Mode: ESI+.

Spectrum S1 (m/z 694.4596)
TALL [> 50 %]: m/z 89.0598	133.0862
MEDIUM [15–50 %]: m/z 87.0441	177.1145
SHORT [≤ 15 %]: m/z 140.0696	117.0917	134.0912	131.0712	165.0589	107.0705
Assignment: Composition C31H68NO15+; not identified further. It comes off at 181 s.
Peak formulas, by exact mass: 177.1145 = C11H15NO+•; 133.0862 = C6H13O3+; 131.0712 = C6H11O3+; 117.0917 = C6H13O2+; 107.0705 = C4H11O3+; 89.0598 = C4H9O2+; 87.0441 = C4H7O2+

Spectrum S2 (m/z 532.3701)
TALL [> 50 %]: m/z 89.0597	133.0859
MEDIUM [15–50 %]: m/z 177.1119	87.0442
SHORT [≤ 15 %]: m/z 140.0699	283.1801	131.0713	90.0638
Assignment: C24H54NO11+; most likely C24H50O11 as [M+NH4]+. No structure assigned. It comes off at 180 s.
Ranked candidates for C24H50O11 [M+NH4]+: 8% CC(CO)OCC(C)OCC(C)OCC(C)OCCOCCOCCOCCOCCOCCO (in silico); 8% CCCCOCCOCCOCCOCCOCCOCCOCCOCCOCCOCCO; 4% CCC(C)OCCOCCOCCOCCOCCOCCOCCOCCOCCOCCO; 80% not listed
Peak formulas, by exact mass: 177.1119 = C8H17O4+; 133.0859 = C6H13O3+; 89.0597 = C4H9O2+; 87.0442 = C4H7O2+

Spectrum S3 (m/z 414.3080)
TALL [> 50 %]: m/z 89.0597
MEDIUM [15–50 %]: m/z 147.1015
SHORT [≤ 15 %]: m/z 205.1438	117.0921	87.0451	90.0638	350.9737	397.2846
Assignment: C19H44NO8+; most likely C19H40O8 as [M+NH4]+. No structure assigned. It comes off at 181 s.
Peak formulas, by exact mass: 205.1438 = C10H21O4+; 147.1015 = C7H15O3+; 117.0921 = C6H13O2+; 89.0597 = C4H9O2+; 87.0451 = C4H7O2+

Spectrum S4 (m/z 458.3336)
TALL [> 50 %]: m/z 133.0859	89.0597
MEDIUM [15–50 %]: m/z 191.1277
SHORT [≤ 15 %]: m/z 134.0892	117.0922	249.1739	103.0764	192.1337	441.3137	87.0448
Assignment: C21H48NO9+; most likely C21H44O9 as [M+NH4]+. No structure assigned. Class: Organooxygen compounds. It comes off at 185 s.
Ranked candidates for C21H44O9 [M+NH4]+: 9% CC(CO)OCC(C)OCC(C)OCC(C)OCC(C)OCCOCCOCCO (in silico); 4% CC(O)COC(C)COC(C)COC(C)COC(C)COCCOCCOCCO (in silico); 87% not listed
Peak formulas, by exact mass: 191.1277 = C9H19O4+; 133.0859 = C6H13O3+; 89.0597 = C4H9O2+

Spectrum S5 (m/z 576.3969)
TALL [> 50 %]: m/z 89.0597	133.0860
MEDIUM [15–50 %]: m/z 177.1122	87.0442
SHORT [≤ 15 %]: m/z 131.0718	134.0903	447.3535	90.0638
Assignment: C26H58NO12+; most likely C26H54O12 as [M+NH4]+. No structure assigned. It comes off at 183 s.
Ranked candidates for C26H54O12 [M+NH4]+: 21% COCCOCCOCCOCCOCCOCCOCCOCCOCCOCCOCCOC(C)C; 9% CCCOCCOCCOCCOCCOCCOCCOCCOCCOCCOCCOCCOC; 4% CCCOCCOCCOCCOCC(COCCOCCOCCOC)OCCOCCOCCOC; 66% not listed
Peak formulas, by exact mass: 177.1122 = C8H17O4+; 133.0860 = C6H13O3+; 89.0597 = C4H9O2+; 87.0442 = C4H7O2+

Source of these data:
Organism: Zea mays with Bacillus subtilis
Acquired on: Q-Exactive
Preparation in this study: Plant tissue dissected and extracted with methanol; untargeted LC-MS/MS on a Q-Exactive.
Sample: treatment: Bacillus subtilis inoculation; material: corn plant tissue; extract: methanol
Title: Corn-Bacillus Interaction V
